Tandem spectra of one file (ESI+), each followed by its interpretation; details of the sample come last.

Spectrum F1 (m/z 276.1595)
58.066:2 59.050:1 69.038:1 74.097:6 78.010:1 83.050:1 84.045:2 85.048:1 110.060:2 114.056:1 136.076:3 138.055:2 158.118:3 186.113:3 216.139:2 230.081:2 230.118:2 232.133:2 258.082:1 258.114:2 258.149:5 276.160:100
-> The ion is C16H22NO3+. Confidence 0.99. Retention time: 1.5 min.
Fragment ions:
58.066 = C3H8N+
59.050 = C3H7O+
74.097 = C4H12N+
83.050 = C5H7O+
84.045 = C4H6NO+
110.060 = C6H8NO+
114.056 = C5H8NO2+
136.076 = C8H10NO+
138.055 = C7H8NO2+
158.118 = C8H16NO2+
186.113 = C9H16NO3+
216.139 = C14H18NO+
230.118 = C14H16NO2+
258.149 = C16H20NO2+
276.160 = precursor

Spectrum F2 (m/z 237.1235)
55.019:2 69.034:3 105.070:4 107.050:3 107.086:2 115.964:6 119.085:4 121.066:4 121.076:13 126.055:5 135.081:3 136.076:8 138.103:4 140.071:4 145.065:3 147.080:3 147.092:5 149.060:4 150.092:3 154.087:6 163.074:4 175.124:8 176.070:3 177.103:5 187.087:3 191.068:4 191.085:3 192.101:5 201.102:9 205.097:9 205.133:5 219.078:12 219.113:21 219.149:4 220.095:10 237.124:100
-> The ion is C12H17N2O3+. Confidence 0.98. Retention time: 1.5 min.
Fragment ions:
55.019 = C3H3O+
69.034 = C4H5O+
105.070 = C8H9+
107.050 = C7H7O+
107.086 = C8H11+
119.085 = C9H11+
121.066 = C8H9O+
121.076 = C7H9N2+
126.055 = C6H8NO2+
135.081 = C9H11O+
136.076 = C8H10NO+
140.071 = C7H10NO2+
145.065 = C10H9O+
147.080 = C10H11O+
147.092 = C9H11N2+
149.060 = C9H9O2+
150.092 = C9H12NO+
154.087 = C8H12NO2+
175.124 = C11H15N2+
177.103 = C10H13N2O+
187.087 = C11H11N2O+
201.102 = C12H13N2O+
205.097 = C11H13N2O2+
219.113 = C12H15N2O2+
237.124 = precursor

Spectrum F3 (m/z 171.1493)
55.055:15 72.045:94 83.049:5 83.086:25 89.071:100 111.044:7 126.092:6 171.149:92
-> Ion C9H19N2O+, likely [M+H]+ of C9H18N2O; structure open. Confidence 0.95. Retention time: 1.5 min.
Chance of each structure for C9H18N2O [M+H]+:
0.43 3-Cyclohexyl-1,1-dimethylurea, CN(C)C(=O)NC1CCCCC1
0.57 not listed
Fragment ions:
55.055 = C4H7+
72.045 = C3H6NO+
83.049 = C5H7O+
83.086 = C6H11+
89.071 = C3H9N2O+
126.092 = C7H12NO+
171.149 = precursor

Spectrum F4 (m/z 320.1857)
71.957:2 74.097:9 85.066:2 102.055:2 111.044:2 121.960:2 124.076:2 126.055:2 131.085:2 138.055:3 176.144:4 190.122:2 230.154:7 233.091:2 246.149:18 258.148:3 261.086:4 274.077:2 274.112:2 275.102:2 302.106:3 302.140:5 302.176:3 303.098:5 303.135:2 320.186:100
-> The ion is C18H26NO4+. Confidence 0.96. Retention time: 1.7 min.
Fragment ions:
74.097 = C4H12N+
85.066 = C5H9O+
102.055 = C4H8NO2+
111.044 = C6H7O2+
124.076 = C7H10NO+
126.055 = C6H8NO2+
131.085 = C10H11+
138.055 = C7H8NO2+
176.144 = C12H18N+
230.154 = C15H20NO+
246.149 = C15H20NO2+
302.176 = C18H24NO3+
320.186 = precursor

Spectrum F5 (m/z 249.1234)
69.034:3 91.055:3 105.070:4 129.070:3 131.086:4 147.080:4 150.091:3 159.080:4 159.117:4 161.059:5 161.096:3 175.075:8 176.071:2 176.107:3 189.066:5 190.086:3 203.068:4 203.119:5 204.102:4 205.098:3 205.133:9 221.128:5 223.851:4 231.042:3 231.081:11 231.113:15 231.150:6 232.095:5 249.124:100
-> The ion is C13H17N2O3+. Confidence 1.00. Retention time: 1.7 min.
Fragment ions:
69.034 = C4H5O+
91.055 = C7H7+
105.070 = C8H9+
129.070 = C10H9+
131.086 = C10H11+
147.080 = C10H11O+
150.091 = C9H12NO+
159.080 = C11H11O+
159.117 = C12H15+
161.059 = C10H9O2+
161.096 = C11H13O+
175.075 = C11H11O2+
176.071 = C10H10NO2+
176.107 = C11H14NO+
189.066 = C10H9N2O2+
190.086 = C11H12NO2+
203.119 = C12H15N2O+
204.102 = C12H14NO2+
205.098 = C11H13N2O2+
205.133 = C12H17N2O+
231.113 = C13H15N2O2+
249.124 = precursor

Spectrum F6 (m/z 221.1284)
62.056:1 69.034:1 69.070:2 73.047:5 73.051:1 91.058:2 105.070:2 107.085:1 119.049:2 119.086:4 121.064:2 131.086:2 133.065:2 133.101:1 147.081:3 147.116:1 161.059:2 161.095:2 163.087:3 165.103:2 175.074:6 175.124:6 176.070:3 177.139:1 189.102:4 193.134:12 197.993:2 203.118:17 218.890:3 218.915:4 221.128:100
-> The ion is C12H17N2O2+. Confidence 0.98. Retention time: 1.7 min.
Fragment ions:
69.034 = C4H5O+
69.070 = C5H9+
105.070 = C8H9+
107.085 = C8H11+
119.049 = C8H7O+
119.086 = C9H11+
121.064 = C8H9O+
131.086 = C10H11+
133.065 = C9H9O+
133.101 = C10H13+
147.081 = C10H11O+
147.116 = C11H15+
163.087 = C9H11N2O+
165.103 = C9H13N2O+
175.124 = C11H15N2+
176.070 = C10H10NO2+
177.139 = C11H17N2+
189.102 = C11H13N2O+
193.134 = C11H17N2O+
203.118 = C12H15N2O+
221.128 = precursor

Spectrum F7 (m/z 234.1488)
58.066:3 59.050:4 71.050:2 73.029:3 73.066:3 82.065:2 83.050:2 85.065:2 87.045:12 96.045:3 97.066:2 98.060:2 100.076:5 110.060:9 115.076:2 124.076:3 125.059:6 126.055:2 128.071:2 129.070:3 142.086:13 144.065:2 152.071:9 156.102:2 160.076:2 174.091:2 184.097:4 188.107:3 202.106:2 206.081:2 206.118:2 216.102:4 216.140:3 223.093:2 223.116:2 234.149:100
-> The ion is C14H20NO2+. Confidence 0.94. Retention time: 1.8 min.
Fragment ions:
58.066 = C3H8N+
59.050 = C3H7O+
71.050 = C4H7O+
73.029 = C3H5O2+
73.066 = C4H9O+
82.065 = C5H8N+
83.050 = C5H7O+
85.065 = C5H9O+
87.045 = C4H7O2+
96.045 = C5H6NO+
97.066 = C6H9O+
98.060 = C5H8NO+
100.076 = C5H10NO+
110.060 = C6H8NO+
115.076 = C6H11O2+
124.076 = C7H10NO+
125.059 = C7H9O2+
126.055 = C6H8NO2+
128.071 = C6H10NO2+
129.070 = C10H9+
142.086 = C7H12NO2+
152.071 = C8H10NO2+
156.102 = C8H14NO2+
160.076 = C10H10NO+
174.091 = C11H12NO+
188.107 = C12H14NO+
206.118 = C12H16NO2+
216.140 = C14H18NO+
234.149 = precursor

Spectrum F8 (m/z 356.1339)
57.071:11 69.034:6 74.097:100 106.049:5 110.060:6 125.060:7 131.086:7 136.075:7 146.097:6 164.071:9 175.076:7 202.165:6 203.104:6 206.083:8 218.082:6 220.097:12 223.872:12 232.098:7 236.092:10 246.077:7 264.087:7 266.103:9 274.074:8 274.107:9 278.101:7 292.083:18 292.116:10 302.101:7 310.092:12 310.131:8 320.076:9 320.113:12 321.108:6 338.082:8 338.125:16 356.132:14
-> The ion is C16H22NO8+. Confidence 0.94. Retention time: 1.8 min.
Fragment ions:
57.071 = C4H9+
69.034 = C4H5O+
74.097 = C4H12N+
110.060 = C6H8NO+
125.060 = C7H9O2+
131.086 = C10H11+
136.075 = C8H10NO+
146.097 = C10H12N+
164.071 = C9H10NO2+
175.076 = C11H11O2+
218.082 = C12H12NO3+
220.097 = C12H14NO3+
232.098 = C13H14NO3+
236.092 = C12H14NO4+
246.077 = C13H12NO4+
264.087 = C13H14NO5+
266.103 = C13H16NO5+
292.083 = C14H14NO6+
310.092 = C14H16NO7+
320.113 = C16H18NO6+
338.125 = C16H20NO7+
356.132 = precursor

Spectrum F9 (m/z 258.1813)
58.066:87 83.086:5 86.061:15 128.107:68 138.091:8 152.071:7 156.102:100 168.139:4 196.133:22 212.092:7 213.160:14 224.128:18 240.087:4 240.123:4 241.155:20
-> The ion is C12H24N3O3+. Class: Carboxylic acids and derivatives. Confidence 0.99. Retention time: 1.8 min.
Fragment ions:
58.066 = C3H8N+
83.086 = C6H11+
86.061 = C4H8NO+
128.107 = C7H14NO+
138.091 = C8H12NO+
156.102 = C8H14NO2+
168.139 = C10H18NO+
196.133 = C11H18NO2+
213.160 = C11H21N2O2+
241.155 = C12H21N2O3+

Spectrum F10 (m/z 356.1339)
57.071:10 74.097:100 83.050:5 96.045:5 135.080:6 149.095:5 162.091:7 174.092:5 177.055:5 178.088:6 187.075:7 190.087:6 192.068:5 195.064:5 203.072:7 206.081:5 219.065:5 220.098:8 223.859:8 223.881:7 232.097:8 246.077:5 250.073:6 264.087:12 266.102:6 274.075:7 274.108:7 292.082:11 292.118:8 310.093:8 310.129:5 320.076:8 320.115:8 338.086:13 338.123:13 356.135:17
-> The ion is C16H22NO8+. Confidence 0.94. Retention time: 1.9 min.
Fragment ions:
57.071 = C4H9+
74.097 = C4H12N+
83.050 = C5H7O+
96.045 = C5H6NO+
135.080 = C9H11O+
174.092 = C11H12NO+
177.055 = C10H9O3+
178.088 = C10H12NO2+
187.075 = C12H11O2+
190.087 = C11H12NO2+
203.072 = C12H11O3+
220.098 = C12H14NO3+
232.097 = C13H14NO3+
246.077 = C13H12NO4+
250.073 = C12H12NO5+
264.087 = C13H14NO5+
274.108 = C15H16NO4+
292.082 = C14H14NO6+
292.118 = C15H18NO5+
310.093 = C14H16NO7+
310.129 = C15H20NO6+
320.115 = C16H18NO6+
356.135 = precursor

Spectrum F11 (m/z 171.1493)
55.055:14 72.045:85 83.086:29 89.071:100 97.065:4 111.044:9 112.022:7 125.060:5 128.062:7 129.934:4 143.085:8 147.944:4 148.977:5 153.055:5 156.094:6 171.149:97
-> Ion C9H19N2O+, likely [M+H]+ of C9H18N2O; structure open. Confidence 0.95. Retention time: 1.9 min.
Chance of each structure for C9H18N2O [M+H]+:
0.44 3-Cyclohexyl-1,1-dimethylurea, CN(C)C(=O)NC1CCCCC1
0.56 not listed
Fragment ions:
55.055 = C4H7+
72.045 = C3H6NO+
83.086 = C6H11+
89.071 = C3H9N2O+
97.065 = C6H9O+
171.149 = precursor

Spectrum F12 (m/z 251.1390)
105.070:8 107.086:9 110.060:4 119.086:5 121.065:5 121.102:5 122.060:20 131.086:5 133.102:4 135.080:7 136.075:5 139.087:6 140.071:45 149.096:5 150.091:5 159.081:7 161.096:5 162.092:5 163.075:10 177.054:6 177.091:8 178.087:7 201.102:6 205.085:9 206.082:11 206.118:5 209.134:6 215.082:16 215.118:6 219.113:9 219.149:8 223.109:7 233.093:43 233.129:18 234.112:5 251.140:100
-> The ion is C13H19N2O3+. Confidence 0.99. Retention time: 2.0 min.
Fragment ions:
105.070 = C8H9+
107.086 = C8H11+
110.060 = C6H8NO+
119.086 = C9H11+
121.065 = C8H9O+
121.102 = C9H13+
122.060 = C7H8NO+
131.086 = C10H11+
133.102 = C10H13+
135.080 = C9H11O+
136.075 = C8H10NO+
139.087 = C7H11N2O+
140.071 = C7H10NO2+
149.096 = C10H13O+
150.091 = C9H12NO+
159.081 = C11H11O+
161.096 = C11H13O+
162.092 = C10H12NO+
163.075 = C10H11O2+
177.091 = C11H13O2+
178.087 = C10H12NO2+
201.102 = C12H13N2O+
206.082 = C11H12NO3+
206.118 = C12H16NO2+
215.118 = C13H15N2O+
219.113 = C12H15N2O2+
223.109 = C11H15N2O3+
233.129 = C13H17N2O2+
251.140 = precursor

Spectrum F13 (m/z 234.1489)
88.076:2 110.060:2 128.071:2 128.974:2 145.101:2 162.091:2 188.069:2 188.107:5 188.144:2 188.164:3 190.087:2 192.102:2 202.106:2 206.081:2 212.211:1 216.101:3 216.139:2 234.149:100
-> The ion is C14H20NO2+. Confidence 0.94. Retention time: 2.0 min.
Fragment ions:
88.076 = C4H10NO+
110.060 = C6H8NO+
128.071 = C6H10NO2+
145.101 = C11H13+
162.091 = C10H12NO+
188.107 = C12H14NO+
188.144 = C13H18N+
190.087 = C11H12NO2+
192.102 = C11H14NO2+
216.139 = C14H18NO+
234.149 = precursor

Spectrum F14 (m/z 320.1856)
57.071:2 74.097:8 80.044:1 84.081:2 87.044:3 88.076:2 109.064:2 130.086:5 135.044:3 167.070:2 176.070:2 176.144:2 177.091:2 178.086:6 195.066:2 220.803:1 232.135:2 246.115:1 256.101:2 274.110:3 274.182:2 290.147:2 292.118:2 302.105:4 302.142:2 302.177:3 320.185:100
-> The ion is C18H26NO4+. Confidence 0.98. Retention time: 2.0 min.
Fragment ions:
57.071 = C4H9+
74.097 = C4H12N+
84.081 = C5H10N+
87.044 = C4H7O2+
88.076 = C4H10NO+
109.064 = C7H9O+
130.086 = C6H12NO2+
135.044 = C8H7O2+
167.070 = C9H11O3+
176.144 = C12H18N+
178.086 = C10H12NO2+
195.066 = C10H11O4+
274.182 = C17H24NO2+
320.185 = precursor

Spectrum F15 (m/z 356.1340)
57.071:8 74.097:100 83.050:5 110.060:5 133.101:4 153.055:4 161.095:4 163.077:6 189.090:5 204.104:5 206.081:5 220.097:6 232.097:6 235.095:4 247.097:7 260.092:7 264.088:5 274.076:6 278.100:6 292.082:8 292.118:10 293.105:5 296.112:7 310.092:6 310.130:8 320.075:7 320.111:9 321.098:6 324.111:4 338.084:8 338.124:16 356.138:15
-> The ion is C16H22NO8+. Confidence 0.94. Retention time: 2.3 min.
Fragment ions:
57.071 = C4H9+
74.097 = C4H12N+
83.050 = C5H7O+
110.060 = C6H8NO+
133.101 = C10H13+
153.055 = C8H9O3+
163.077 = C10H11O2+
206.081 = C11H12NO3+
220.097 = C12H14NO3+
232.097 = C13H14NO3+
247.097 = C14H15O4+
260.092 = C14H14NO4+
264.088 = C13H14NO5+
292.082 = C14H14NO6+
292.118 = C15H18NO5+
310.092 = C14H16NO7+
321.098 = C16H17O7+
338.124 = C16H20NO7+
356.138 = precursor

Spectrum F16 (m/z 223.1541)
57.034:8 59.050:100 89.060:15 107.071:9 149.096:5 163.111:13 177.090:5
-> Ion C10H23O5+, likely [M+H]+ of C10H22O5; structure open. Confidence 0.99. Retention time: 2.4 min.
Fragment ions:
57.034 = C3H5O+
59.050 = C3H7O+
89.060 = C4H9O2+
107.071 = C4H11O3+

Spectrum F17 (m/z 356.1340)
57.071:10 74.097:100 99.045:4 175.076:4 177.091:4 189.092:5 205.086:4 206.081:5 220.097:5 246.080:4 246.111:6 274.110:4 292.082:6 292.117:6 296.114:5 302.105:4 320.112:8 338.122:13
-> The ion is C16H22NO8+. Confidence 0.94. Retention time: 2.4 min.
Fragment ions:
57.071 = C4H9+
74.097 = C4H12N+
99.045 = C5H7O2+
175.076 = C11H11O2+
177.091 = C11H13O2+
189.092 = C12H13O2+
205.086 = C12H13O3+
206.081 = C11H12NO3+
220.097 = C12H14NO3+
292.082 = C14H14NO6+
296.114 = C14H18NO6+

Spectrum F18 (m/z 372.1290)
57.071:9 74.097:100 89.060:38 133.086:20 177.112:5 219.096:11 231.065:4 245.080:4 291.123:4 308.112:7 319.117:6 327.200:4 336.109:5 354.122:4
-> The ion is C16H22NO9+. Confidence 0.93. Retention time: 2.5 min.
Fragment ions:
57.071 = C4H9+
89.060 = C4H9O2+
133.086 = C6H13O3+
177.112 = C8H17O4+
231.065 = C13H11O4+
336.109 = C16H18NO7+

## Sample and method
Source given for the study: environmental samples
Mass spectrometer: Q Exactive
Setting: CTD cast seawater
Method: LC-MS/MS positive mode, Q Exactive
Material: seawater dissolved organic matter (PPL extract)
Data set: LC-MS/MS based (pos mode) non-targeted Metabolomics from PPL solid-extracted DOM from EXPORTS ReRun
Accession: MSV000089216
